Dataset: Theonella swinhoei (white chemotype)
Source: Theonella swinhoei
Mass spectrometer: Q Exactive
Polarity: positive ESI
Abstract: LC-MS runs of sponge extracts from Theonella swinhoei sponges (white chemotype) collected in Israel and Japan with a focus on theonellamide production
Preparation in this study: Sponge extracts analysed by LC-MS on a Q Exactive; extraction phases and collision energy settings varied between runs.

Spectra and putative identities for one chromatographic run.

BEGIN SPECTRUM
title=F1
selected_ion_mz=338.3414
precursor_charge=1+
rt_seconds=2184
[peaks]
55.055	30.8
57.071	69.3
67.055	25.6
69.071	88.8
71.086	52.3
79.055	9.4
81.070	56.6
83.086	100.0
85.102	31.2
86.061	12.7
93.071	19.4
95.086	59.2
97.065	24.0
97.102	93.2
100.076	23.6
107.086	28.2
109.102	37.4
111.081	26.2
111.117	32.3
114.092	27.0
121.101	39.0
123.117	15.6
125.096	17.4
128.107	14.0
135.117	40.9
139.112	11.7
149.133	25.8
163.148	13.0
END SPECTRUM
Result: Fragment formulas: 97.102 C7H13+, 95.086 C7H11+, 83.086 C6H11+, 81.070 C6H9+, 69.071 C5H9+, 57.071 C4H9+. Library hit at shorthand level: FA 22:1 amide | C22H43NO | [M+H]+.

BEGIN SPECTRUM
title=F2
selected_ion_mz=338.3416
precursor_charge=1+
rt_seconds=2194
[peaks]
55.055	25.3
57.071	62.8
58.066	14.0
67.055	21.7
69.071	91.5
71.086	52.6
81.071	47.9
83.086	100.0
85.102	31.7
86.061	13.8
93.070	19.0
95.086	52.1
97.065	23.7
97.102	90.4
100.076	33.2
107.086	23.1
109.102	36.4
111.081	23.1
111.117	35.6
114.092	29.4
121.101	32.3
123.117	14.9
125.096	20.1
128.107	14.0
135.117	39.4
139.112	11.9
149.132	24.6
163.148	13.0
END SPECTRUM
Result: Fragment formulas: 97.102 C7H13+, 83.086 C6H11+, 69.071 C5H9+. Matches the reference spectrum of FA 22:1 amide: C22H43NO, ion [M+H]+.

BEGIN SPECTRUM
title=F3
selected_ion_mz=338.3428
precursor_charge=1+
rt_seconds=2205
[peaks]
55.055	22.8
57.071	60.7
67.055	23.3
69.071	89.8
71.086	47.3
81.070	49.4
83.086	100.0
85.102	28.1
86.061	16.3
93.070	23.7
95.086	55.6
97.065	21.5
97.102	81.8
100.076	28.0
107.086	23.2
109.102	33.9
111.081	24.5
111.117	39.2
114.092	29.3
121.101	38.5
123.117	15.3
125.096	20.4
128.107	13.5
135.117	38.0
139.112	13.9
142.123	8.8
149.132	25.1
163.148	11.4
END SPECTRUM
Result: Fragment formulas: 97.102 C7H13+, 95.086 C7H11+, 83.086 C6H11+, 81.070 C6H9+, 69.071 C5H9+, 57.071 C4H9+. C22H43NO, seen as [M+H]+: FA 22:1 amide.

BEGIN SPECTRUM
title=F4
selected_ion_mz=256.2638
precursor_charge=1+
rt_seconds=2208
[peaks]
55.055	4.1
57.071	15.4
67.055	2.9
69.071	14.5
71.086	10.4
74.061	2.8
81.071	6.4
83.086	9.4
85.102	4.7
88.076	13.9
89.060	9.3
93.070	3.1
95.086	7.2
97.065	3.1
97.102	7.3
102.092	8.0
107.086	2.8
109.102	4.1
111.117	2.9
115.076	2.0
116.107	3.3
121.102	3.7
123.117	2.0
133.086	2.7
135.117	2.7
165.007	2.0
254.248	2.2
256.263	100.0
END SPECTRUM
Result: Main product ions: 102.092 C5H12NO+, 88.076 C4H10NO+, 83.086 C6H11+, 71.086 C5H11+, 69.071 C5H9+, 57.071 C4H9+. Level 3: C16H33NO | [M+H]+ | Palmitamide or isomer | CCCCCCCCCCCCCCCC(N)=O Lipid shorthand: FA 16:0 amide. The spectrum does not place double bonds or branches.

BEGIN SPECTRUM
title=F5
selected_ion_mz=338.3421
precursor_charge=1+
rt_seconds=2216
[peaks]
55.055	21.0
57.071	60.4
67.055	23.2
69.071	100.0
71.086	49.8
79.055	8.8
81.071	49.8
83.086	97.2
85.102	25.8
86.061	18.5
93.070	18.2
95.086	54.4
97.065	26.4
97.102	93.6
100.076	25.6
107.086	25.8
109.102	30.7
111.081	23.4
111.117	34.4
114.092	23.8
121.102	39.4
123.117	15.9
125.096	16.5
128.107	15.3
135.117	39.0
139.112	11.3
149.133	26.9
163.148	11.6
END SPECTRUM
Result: Fragments: 83.086 C6H11+, 69.071 C5H9+. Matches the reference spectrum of FA 22:1 amide: C22H43NO, ion [M+H]+.

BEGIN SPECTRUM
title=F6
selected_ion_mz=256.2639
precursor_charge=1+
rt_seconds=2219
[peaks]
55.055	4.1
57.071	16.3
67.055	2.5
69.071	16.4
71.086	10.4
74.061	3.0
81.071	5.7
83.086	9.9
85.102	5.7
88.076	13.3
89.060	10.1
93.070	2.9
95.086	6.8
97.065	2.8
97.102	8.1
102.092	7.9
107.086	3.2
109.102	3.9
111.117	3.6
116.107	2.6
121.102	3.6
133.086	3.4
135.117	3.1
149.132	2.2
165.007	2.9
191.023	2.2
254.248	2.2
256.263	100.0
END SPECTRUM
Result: Assigned ions: 88.076 C4H10NO+, 69.071 C5H9+, 57.071 C4H9+. C16H33NO, [M+H]+: Palmitamide or an isomer (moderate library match). CCCCCCCCCCCCCCCC(N)=O Lipid shorthand: FA 16:0 amide. Chain isomers are possible.

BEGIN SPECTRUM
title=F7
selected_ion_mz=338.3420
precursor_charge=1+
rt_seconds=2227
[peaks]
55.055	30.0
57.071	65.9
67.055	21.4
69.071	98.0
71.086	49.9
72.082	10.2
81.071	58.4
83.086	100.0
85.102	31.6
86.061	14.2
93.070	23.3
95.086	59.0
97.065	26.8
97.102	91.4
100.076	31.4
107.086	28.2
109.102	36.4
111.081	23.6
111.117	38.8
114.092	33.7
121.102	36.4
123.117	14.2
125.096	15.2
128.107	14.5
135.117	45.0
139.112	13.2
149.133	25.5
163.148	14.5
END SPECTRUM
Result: Fragments: 97.102 C7H13+, 83.086 C6H11+, 69.071 C5H9+. FA 22:1 amide, C22H43NO, [M+H]+ (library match).

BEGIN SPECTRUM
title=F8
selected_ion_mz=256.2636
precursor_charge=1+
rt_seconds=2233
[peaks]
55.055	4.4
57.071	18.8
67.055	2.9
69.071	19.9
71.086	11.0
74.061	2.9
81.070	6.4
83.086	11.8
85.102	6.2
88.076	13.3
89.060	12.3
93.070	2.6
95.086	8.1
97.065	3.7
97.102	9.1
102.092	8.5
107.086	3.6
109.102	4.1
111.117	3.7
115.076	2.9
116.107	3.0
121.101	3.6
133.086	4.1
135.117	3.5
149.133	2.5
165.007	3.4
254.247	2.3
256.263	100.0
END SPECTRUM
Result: Assigned ions: 88.076 C4H10NO+, 69.071 C5H9+, 57.071 C4H9+. Level 3: C16H33NO | [M+H]+ | Palmitamide or isomer | CCCCCCCCCCCCCCCC(N)=O Chain isomers are possible.

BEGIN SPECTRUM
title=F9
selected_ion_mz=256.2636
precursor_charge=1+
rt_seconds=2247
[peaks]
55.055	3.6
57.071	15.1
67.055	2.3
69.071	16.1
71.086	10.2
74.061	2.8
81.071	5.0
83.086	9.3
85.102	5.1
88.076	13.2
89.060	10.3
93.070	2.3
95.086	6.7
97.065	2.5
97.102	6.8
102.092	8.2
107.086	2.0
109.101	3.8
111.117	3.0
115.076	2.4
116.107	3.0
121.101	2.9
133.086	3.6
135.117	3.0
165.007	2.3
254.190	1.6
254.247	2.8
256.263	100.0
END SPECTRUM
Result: Main product ions: 88.076 C4H10NO+, 71.086 C5H11+, 69.071 C5H9+, 57.071 C4H9+. C16H33NO, [M+H]+: Palmitamide or an isomer (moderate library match). CCCCCCCCCCCCCCCC(N)=O Chain isomers are possible.

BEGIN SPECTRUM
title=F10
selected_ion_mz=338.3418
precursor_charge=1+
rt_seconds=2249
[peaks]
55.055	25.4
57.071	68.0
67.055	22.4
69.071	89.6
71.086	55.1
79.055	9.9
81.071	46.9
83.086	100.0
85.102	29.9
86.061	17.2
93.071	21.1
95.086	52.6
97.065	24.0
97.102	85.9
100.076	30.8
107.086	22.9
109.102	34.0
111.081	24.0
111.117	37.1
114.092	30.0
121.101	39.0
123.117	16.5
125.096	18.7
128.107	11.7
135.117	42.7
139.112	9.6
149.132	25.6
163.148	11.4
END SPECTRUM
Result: Assigned ions: 97.102 C7H13+, 83.086 C6H11+, 69.071 C5H9+, 57.071 C4H9+. Lipid FA 22:1 amide (C22H43NO, [M+H]+), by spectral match.

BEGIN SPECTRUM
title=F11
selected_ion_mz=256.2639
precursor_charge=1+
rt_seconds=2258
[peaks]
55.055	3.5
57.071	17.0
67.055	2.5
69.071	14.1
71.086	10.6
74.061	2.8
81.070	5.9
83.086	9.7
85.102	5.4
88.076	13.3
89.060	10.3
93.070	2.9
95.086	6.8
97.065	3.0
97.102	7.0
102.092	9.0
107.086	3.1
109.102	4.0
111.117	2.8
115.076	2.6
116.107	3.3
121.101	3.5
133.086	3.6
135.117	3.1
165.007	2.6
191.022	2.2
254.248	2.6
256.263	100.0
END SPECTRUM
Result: Assigned ions: 88.076 C4H10NO+, 71.086 C5H11+, 69.071 C5H9+, 57.071 C4H9+. Formula C16H33NO, ion [M+H]+. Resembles Palmitamide (CCCCCCCCCCCCCCCC(N)=O) but not peak for peak; possibly an isomer. Chain isomers are possible.

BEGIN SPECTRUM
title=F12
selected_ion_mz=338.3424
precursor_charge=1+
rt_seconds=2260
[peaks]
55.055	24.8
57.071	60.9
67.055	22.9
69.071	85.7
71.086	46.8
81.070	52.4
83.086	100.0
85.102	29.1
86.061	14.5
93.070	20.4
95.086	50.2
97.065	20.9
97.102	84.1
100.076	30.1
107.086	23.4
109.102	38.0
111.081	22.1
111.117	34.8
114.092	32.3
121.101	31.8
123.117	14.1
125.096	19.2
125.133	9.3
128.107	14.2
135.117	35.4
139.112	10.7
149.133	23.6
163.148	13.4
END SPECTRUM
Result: Peaks explained: 83.086 C6H11+, 69.071 C5H9+. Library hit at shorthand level: FA 22:1 amide | C22H43NO | [M+H]+.
